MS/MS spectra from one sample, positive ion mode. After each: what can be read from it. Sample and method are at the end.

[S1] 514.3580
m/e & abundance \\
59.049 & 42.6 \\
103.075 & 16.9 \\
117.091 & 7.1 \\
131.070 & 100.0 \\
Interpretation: Likely formula C24H48O10 ([M+NH4]+, ion C24H52NO10+). (p = 0.97). Retention 792 s.
Possible structures for C24H48O10 [M+NH4]+ (probability): 16% CC(O)COC(C)COC(C)COC(C)COC(C)COC(C)COC(C)COC(C)C(=O)O (in silico) | 8% CC(O)COC(C)COC(C)COC(C)C(=O)OC(C)COC(C)COC(C)COC(C)CO | 4% CC(O)COC(C)COC(C)COC(C)COC(C)COC(C)COC(C)COCCC(=O)O | 72% none of these
Peak formulas, by exact mass: 59.049 = C3H7O+ | 103.075 = C5H11O2+ | 117.091 = C6H13O2+ | 131.070 = C6H11O3+

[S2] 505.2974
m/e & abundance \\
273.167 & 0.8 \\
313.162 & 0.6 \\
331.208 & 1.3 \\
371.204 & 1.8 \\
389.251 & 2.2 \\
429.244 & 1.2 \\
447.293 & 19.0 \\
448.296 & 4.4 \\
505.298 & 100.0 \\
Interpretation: Likely formula C23H46O10 ([M+Na]+, ion C23H46NaO10+). (p = 0.97). Retention 730 s.
Possible structures for C23H46O10 [M+Na]+ (probability): 12% CC(O)COC(C)COC(C)COC(C)COC(C)COC(C)COC(C)COCC(=O)O (in silico) | 7% CC(CO)OCC(C)OCC(C)OCC(C)OCC(C)OCC(C)OCC(C)OCC(=O)O (in silico) | 81% none of these
Peak formulas, by exact mass: 273.167 = C12H26NaO5+ | 331.208 = C15H32NaO6+ | 371.204 = C17H32NaO7+ | 389.251 = C18H38NaO7+ | 429.244 = C20H38NaO8+ (C3H8O2 lost) | 505.298 = precursor

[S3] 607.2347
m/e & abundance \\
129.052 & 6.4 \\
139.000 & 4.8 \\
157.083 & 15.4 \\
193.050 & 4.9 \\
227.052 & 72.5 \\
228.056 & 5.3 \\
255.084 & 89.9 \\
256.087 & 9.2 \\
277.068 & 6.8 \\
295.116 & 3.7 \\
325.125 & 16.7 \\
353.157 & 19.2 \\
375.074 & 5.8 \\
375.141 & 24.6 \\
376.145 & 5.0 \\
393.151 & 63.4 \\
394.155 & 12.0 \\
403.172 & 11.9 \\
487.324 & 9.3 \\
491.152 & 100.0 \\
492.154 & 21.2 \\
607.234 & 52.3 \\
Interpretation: Likely formula C28H40O13 ([M+Na]+, ion C28H40NaO13+). (p = 0.98). Retention 827 s.
Peak formulas, by exact mass: 129.052 = C4H10NaO3+ | 139.000 = C4H4NaO4+ | 157.083 = C6H14NaO3+ | 193.050 = C10H9O4+ | 227.052 = C8H12NaO6+ | 255.084 = C10H16NaO6+ | 277.068 = C12H14NaO6+ | 325.125 = C14H22NaO7+ | 353.157 = C16H26NaO7+ | 375.141 = C18H24NaO7+ | 393.151 = C18H26NaO8+ | 403.172 = C20H28NaO7+ | 491.152 = C22H28NaO11+ | 607.234 = precursor

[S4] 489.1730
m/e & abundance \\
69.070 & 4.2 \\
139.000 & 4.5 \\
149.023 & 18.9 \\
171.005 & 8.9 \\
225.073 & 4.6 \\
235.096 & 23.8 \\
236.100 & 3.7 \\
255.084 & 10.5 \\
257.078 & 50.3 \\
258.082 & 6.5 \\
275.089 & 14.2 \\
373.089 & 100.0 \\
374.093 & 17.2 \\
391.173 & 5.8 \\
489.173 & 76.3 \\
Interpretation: Likely formula C23H30O10 ([M+Na]+, ion C23H30NaO10+). (p = 0.96). Retention 852 s.
Peak formulas, by exact mass: 69.070 = C5H9+ | 139.000 = C4H4NaO4+ | 149.023 = C8H5O3+ | 225.073 = C9H14NaO5+ | 235.096 = C13H15O4+ | 255.084 = C10H16NaO6+ | 257.078 = C13H14NaO4+ | 275.089 = C13H16NaO5+ | 373.089 = C17H18NaO8+ | 489.173 = precursor

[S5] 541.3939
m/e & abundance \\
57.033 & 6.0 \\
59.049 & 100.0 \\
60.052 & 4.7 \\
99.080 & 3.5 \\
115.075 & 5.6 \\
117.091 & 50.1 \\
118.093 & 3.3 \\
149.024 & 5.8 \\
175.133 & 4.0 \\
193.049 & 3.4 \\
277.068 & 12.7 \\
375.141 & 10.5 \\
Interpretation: C27H56O10, seen as [M+H]+. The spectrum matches PPG (9), CC(O)COC(C)COC(C)COC(C)COC(C)COC(C)COC(C)COC(C)COC(C)CO (MSI level 2). Retention 844 s.
Peak formulas, by exact mass: 57.033 = C3H5O+ | 59.049 = C3H7O+ | 99.080 = C6H11O+ | 115.075 = C6H11O2+ | 117.091 = C6H13O2+ | 175.133 = C9H19O3+

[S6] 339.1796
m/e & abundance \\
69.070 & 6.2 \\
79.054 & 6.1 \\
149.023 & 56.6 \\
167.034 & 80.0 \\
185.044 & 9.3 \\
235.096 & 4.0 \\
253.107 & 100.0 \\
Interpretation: Likely formula C18H26O6 ([M+H]+, ion C18H27O6+). (p = 0.99). Retention 835 s.
Possible structures for C18H26O6 [M+H]+ (probability): 29% bis(3-hydroxy-2,2-dimethylpropyl) benzene-1,4-dicarboxylate, CC(C)(CO)COC(=O)c1ccc(C(=O)OCC(C)(C)CO)cc1 | 19% bis(5-hydroxypentyl) benzene-1,4-dicarboxylate, O=C(OCCCCCO)c1ccc(C(=O)OCCCCCO)cc1 | 52% none of these
Peak formulas, by exact mass: 69.070 = C5H9+ | 79.054 = C6H7+ | 149.023 = C8H5O3+ | 167.034 = C8H7O4+ | 185.044 = C8H9O5+ | 235.096 = C13H15O4+ | 253.107 = C13H17O5+ (C5H10O lost)

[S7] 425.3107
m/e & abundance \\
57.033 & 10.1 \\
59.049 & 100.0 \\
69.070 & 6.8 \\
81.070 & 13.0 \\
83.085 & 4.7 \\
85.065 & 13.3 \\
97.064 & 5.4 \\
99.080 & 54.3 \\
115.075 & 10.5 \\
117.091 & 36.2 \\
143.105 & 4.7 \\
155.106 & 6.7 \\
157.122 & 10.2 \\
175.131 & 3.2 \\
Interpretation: [M+H]+ of C21H44O8. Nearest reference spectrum PPG (7), CC(O)COC(C)COC(C)COC(C)COC(C)COC(C)COC(C)CO; the fit is partial, so an isomer is as likely. Retention 719 s.
Peak formulas, by exact mass: 57.033 = C3H5O+ | 59.049 = C3H7O+ | 99.080 = C6H11O+ | 115.075 = C6H11O2+ | 117.091 = C6H13O2+

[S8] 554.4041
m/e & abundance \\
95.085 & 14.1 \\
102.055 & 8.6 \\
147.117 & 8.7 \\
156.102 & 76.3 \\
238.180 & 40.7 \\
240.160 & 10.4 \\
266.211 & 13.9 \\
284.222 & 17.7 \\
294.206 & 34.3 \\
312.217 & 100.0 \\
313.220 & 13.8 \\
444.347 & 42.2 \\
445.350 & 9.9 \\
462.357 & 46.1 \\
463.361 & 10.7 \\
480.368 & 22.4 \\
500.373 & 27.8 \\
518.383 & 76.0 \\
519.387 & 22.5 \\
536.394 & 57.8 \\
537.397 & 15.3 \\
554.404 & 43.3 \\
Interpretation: The ion is C31H56NO7+. (p = 0.91). Retention 750 s.
Peak formulas, by exact mass: 95.085 = C7H11+ | 102.055 = C4H8NO2+ | 147.117 = C11H15+ | 156.102 = C8H14NO2+ | 238.180 = C14H24NO2+ | 240.160 = C13H22NO3+ | 266.211 = C16H28NO2+ | 284.222 = C16H30NO3+ | 294.206 = C17H28NO3+ | 312.217 = C17H30NO4+ | 444.347 = C28H46NO3+ | 462.357 = C28H48NO4+ (C3H8O3 lost) | 480.368 = C28H50NO5+ (C3H6O2 lost) | 500.373 = C31H50NO4+ (3 H2O lost) | 518.383 = C31H52NO5+ (2 H2O lost) | 536.394 = C31H54NO6+ (H2O lost) | 554.404 = precursor

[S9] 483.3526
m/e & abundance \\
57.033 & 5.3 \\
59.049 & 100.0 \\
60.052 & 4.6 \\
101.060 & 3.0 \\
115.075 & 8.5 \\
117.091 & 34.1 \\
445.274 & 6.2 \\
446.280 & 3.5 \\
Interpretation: PPG (8), C24H50O9, [M+H]+, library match (level 2). SMILES CC(O)COC(C)COC(C)COC(C)COC(C)COC(C)COC(C)COC(C)CO Regioisomers cannot be ruled out by MS2. Retention 783 s.
Peak formulas, by exact mass: 57.033 = C3H5O+ | 59.049 = C3H7O+ | 115.075 = C6H11O2+ | 117.091 = C6H13O2+

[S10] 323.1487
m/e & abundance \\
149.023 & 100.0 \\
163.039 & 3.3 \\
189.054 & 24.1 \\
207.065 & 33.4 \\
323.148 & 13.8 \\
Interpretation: The ion is C17H23O6+. (p = 0.93). Retention 740 s.
Peak formulas, by exact mass: 149.023 = C8H5O3+ | 189.054 = C11H9O3+ | 207.065 = C11H11O4+ | 323.148 = precursor

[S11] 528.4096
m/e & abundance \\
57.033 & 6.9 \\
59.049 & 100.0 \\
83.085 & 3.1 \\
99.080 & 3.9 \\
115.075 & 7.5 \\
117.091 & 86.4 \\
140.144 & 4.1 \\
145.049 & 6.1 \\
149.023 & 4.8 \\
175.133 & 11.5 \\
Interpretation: Likely formula C26H54O9 ([M+NH4]+, ion C26H58NO9+). (p = 0.93). Retention 766 s.
Possible structures for C26H54O9 [M+NH4]+ (probability): 35% CCOC(C)COC(C)COC(C)COC(C)COC(C)COC(C)COC(C)COC(C)CO | 19% CCOCC(C)OCC(C)OCC(C)OCC(C)OCC(C)OCC(C)OCC(C)OCC(C)O | 46% none of these
Peak formulas, by exact mass: 57.033 = C3H5O+ | 59.049 = C3H7O+ | 115.075 = C6H11O2+ | 117.091 = C6H13O2+ | 145.049 = C6H9O4+ | 149.023 = C8H5O3+ | 175.133 = C9H19O3+

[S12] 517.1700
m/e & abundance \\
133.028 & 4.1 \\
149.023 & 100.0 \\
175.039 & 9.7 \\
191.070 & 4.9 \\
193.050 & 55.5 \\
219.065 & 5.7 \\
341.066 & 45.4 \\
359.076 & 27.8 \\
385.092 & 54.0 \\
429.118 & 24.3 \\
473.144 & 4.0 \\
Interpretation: The ion is C26H29O11+. Class: Carboxylic acids and derivatives. (p = 0.95). Retention 718 s.
Peak formulas, by exact mass: 133.028 = C8H5O2+ | 149.023 = C8H5O3+ | 175.039 = C10H7O3+ | 191.070 = C11H11O3+ | 193.050 = C10H9O4+ | 219.065 = C12H11O4+ | 341.066 = C18H13O7+ | 359.076 = C18H15O8+ | 385.092 = C20H17O8+ | 429.118 = C22H21O9+ (C4H8O2 lost) | 473.144 = C24H25O10+ (C2H4O lost)

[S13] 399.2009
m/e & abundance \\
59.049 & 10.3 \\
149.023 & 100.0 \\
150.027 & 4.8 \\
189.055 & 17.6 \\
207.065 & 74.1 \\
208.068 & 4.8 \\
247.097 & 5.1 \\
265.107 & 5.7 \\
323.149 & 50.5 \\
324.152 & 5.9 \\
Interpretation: Likely formula C20H30O8 ([M+H]+, ion C20H31O8+). (p = 0.93). Retention 737 s.
Possible structures for C20H30O8 [M+H]+ (probability): 21% bis[2-(2-hydroxypropoxy)propyl] benzene-1,4-dicarboxylate, CC(O)COC(C)COC(=O)c1ccc(C(=O)OCC(C)OCC(C)O)cc1 | 8% CC(O)COCC(C)OC(=O)c1ccc(C(=O)OC(C)COCC(C)O)cc1 | 6% bis[3-(3-hydroxypropoxy)propyl] benzene-1,4-dicarboxylate, O=C(OCCCOCCCO)c1ccc(C(=O)OCCCOCCCO)cc1 | 5% bis[3-(3-hydroxypropoxy)propyl] benzene-1,3-dicarboxylate, O=C(OCCCOCCCO)c1cccc(C(=O)OCCCOCCCO)c1 | 60% none of these
Peak formulas, by exact mass: 59.049 = C3H7O+ | 149.023 = C8H5O3+ | 189.055 = C11H9O3+ | 207.065 = C11H11O4+ | 265.107 = C14H17O5+ | 323.149 = C17H23O6+ (C3H8O2 lost)

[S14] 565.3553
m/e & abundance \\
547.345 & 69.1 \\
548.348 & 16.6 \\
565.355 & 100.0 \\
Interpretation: Unknown. Retention 761 s.

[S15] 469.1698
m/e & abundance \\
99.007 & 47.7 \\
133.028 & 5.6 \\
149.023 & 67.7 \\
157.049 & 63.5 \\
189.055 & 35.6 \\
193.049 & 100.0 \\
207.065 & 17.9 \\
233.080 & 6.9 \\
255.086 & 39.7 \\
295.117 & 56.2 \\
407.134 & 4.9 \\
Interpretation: The ion is C22H29O11+. (p = 0.92). Retention 746 s.
Peak formulas, by exact mass: 99.007 = C4H3O3+ | 133.028 = C8H5O2+ | 149.023 = C8H5O3+ | 157.049 = C7H9O4+ | 189.055 = C11H9O3+ | 193.049 = C10H9O4+ | 207.065 = C11H11O4+ | 233.080 = C13H13O4+ | 255.086 = C12H15O6+ | 295.117 = C15H19O6+ | 407.134 = C20H23O9+ (C2H6O2 lost)

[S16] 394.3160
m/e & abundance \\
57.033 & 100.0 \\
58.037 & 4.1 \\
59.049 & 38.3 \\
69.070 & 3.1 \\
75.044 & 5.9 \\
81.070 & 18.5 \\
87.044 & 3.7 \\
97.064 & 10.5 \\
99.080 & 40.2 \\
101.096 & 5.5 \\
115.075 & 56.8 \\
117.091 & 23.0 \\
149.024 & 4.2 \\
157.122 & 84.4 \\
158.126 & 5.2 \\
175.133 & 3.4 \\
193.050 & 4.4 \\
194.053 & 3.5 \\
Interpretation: Likely formula C20H40O6 ([M+NH4]+, ion C20H44NO6+). Class: Organooxygen compounds. (p = 0.97). Retention 813 s.
Possible structures for C20H40O6 [M+NH4]+ (probability): 8% C=CCOCC(C)OCC(C)OCC(C)OCC(C)OCC(C)OCC (in silico) | 4% C=CCOC(C)COC(C)COC(C)COC(C)COC(C)COCC (in silico) | 88% none of these
Peak formulas, by exact mass: 57.033 = C3H5O+ | 59.049 = C3H7O+ | 75.044 = C3H7O2+ | 81.070 = C6H9+ | 97.064 = C6H9O+ | 99.080 = C6H11O+ | 101.096 = C6H13O+ | 115.075 = C6H11O2+ | 117.091 = C6H13O2+ | 157.122 = C9H17O2+

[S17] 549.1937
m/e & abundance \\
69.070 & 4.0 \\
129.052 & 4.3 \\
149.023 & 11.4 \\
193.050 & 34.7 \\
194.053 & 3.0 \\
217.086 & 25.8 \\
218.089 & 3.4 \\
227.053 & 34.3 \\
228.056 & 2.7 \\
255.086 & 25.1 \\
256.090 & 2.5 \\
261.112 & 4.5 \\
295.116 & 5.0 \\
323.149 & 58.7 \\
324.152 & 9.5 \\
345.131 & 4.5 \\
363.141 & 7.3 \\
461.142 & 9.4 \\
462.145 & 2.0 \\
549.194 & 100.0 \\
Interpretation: Likely formula C25H34O12 ([M+Na]+, ion C25H34NaO12+). (p = 0.91). Retention 760 s.
Peak formulas, by exact mass: 69.070 = C5H9+ | 129.052 = C4H10NaO3+ | 149.023 = C8H5O3+ | 193.050 = C10H9O4+ | 217.086 = C13H13O3+ | 227.053 = C8H12NaO6+ | 255.086 = C12H15O6+ | 261.112 = C15H17O4+ | 295.116 = C13H20NaO6+ | 323.149 = C17H23O6+ | 345.131 = C17H22NaO6+ | 363.141 = C17H24NaO7+ | 549.194 = precursor

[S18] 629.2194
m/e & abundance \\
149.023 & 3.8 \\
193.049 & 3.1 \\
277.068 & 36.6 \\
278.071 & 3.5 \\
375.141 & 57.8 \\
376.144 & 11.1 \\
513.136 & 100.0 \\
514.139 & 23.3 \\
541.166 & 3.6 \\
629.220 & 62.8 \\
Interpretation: Likely formula C30H38O13 ([M+Na]+, ion C30H38NaO13+). (p = 0.99). Retention 849 s.
Peak formulas, by exact mass: 277.068 = C12H14NaO6+ | 375.141 = C18H24NaO7+ | 513.136 = C24H26NaO11+ | 629.220 = precursor

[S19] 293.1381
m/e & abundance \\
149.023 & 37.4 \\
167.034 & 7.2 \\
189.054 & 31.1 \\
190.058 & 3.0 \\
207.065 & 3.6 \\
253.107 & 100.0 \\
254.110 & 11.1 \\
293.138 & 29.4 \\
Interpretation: Tentative composition C16H21O5+. (p = 0.78). Retention 764 s.
Peak formulas, by exact mass: 149.023 = C8H5O3+ | 167.034 = C8H7O4+ | 189.054 = C11H9O3+ | 253.107 = C13H17O5+ (C3H4 lost) | 293.138 = precursor

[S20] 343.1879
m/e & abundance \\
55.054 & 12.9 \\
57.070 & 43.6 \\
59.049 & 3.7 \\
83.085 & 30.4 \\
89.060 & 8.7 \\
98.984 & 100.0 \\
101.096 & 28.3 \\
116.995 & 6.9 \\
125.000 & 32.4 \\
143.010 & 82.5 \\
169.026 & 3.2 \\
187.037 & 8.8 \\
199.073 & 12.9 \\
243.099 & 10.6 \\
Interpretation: Likely formula C14H31O7P ([M+H]+, ion C14H32O7P+). (p = 0.97). Retention 793 s.
Possible structures for C14H31O7P [M+H]+ (probability): 30% bis(2-butoxyethyl) 2-hydroxyethyl phosphate, CCCCOCCOP(=O)(OCCO)OCCOCCCC | 11% CCCCOCCOCCOP(=O)(O)OCCOCCCC (in silico) | 59% none of these
Peak formulas, by exact mass: 55.054 = C4H7+ | 57.070 = C4H9+ | 83.085 = C6H11+ | 89.060 = C4H9O2+ | 98.984 = H4O4P+ | 101.096 = C6H13O+ | 125.000 = C2H6O4P+ | 143.010 = C2H8O5P+ | 187.037 = C4H12O6P+ | 199.073 = C6H16O5P+ | 243.099 = C8H20O6P+

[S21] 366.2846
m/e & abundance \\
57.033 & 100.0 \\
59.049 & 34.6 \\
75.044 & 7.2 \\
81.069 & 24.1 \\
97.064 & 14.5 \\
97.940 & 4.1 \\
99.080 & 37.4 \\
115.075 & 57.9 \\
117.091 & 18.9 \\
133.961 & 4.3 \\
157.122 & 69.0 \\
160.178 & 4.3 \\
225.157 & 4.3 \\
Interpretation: Likely formula C18H36O6 ([M+NH4]+, ion C18H40NO6+). (p = 0.97). Retention 820 s.
Possible structures for C18H36O6 [M+NH4]+ (probability): 38% C=CCOCC(C)OCC(C)OCC(C)OCC(C)OCC(C)O | 17% C=CCOC(C)COC(C)COC(C)COC(C)COC(C)CO | 16% CC1COC(C)COC(C)COC(C)COC(C)COC(C)CO1 | 29% none of these
Peak formulas, by exact mass: 57.033 = C3H5O+ | 59.049 = C3H7O+ | 75.044 = C3H7O2+ | 81.069 = C6H9+ | 97.064 = C6H9O+ | 99.080 = C6H11O+ | 115.075 = C6H11O2+ | 117.091 = C6H13O2+ | 157.122 = C9H17O2+

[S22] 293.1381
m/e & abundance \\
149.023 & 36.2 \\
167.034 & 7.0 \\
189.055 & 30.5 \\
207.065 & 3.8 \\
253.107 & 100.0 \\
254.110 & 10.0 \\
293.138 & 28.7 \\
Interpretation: Tentative composition C16H21O5+. (p = 0.78). Retention 789 s.
Peak formulas, by exact mass: 149.023 = C8H5O3+ | 167.034 = C8H7O4+ | 189.055 = C11H9O3+ | 253.107 = C13H17O5+ (C3H4 lost) | 293.138 = precursor

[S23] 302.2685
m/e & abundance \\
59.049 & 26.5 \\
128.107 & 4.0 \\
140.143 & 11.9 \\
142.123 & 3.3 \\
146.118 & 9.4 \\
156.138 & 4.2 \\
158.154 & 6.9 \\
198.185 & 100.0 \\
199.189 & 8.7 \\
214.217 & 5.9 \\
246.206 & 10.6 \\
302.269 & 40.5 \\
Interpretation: The ion is C17H36NO3+. (p = 0.93). Retention 778 s.
Peak formulas, by exact mass: 59.049 = C3H7O+ | 140.143 = C9H18N+ | 146.118 = C7H16NO2+ | 156.138 = C9H18NO+ | 158.154 = C9H20NO+ | 198.185 = C12H24NO+ | 214.217 = C13H28NO+ (C4H8O2 lost) | 246.206 = C13H28NO3+ (C4H8 lost) | 302.269 = precursor

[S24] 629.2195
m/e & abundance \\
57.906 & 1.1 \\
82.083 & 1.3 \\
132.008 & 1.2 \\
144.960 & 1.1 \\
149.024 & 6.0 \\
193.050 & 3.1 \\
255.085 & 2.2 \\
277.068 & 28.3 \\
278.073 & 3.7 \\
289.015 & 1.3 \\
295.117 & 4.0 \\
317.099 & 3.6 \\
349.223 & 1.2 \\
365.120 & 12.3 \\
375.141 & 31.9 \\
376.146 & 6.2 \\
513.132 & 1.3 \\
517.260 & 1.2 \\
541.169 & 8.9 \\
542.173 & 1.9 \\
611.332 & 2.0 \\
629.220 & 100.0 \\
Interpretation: Likely formula C30H38O13 ([M+Na]+, ion C30H38NaO13+). (p = 0.94). Retention 805 s.
Peak formulas, by exact mass: 149.024 = C8H5O3+ | 193.050 = C10H9O4+ | 255.085 = C12H15O6+ | 277.068 = C12H14NaO6+ | 289.015 = C8H10NaO10+ | 295.117 = C15H19O6+ | 317.099 = C15H18NaO6+ | 365.120 = C16H22NaO8+ | 375.141 = C18H24NaO7+ | 629.220 = precursor

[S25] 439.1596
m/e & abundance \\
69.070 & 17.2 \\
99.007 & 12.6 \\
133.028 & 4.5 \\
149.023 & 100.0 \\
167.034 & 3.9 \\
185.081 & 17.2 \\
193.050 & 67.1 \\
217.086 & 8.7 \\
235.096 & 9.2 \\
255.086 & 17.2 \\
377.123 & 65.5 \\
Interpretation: The ion is C21H27O10+. (p = 0.97). Retention 787 s.
Peak formulas, by exact mass: 69.070 = C5H9+ | 99.007 = C4H3O3+ | 133.028 = C8H5O2+ | 149.023 = C8H5O3+ | 185.081 = C9H13O4+ | 193.050 = C10H9O4+ | 217.086 = C13H13O3+ | 235.096 = C13H15O4+ | 255.086 = C12H15O6+ | 377.123 = C19H21O8+ (C2H6O2 lost)

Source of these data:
Source given for the study: environmental samples
MS platform: Q Exactive
Preparation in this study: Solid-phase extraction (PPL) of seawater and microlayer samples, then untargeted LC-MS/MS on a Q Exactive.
Extract: solid-phase extraction (PPL)
Material: filter
Setting: seaspray mesocosm
Dataset: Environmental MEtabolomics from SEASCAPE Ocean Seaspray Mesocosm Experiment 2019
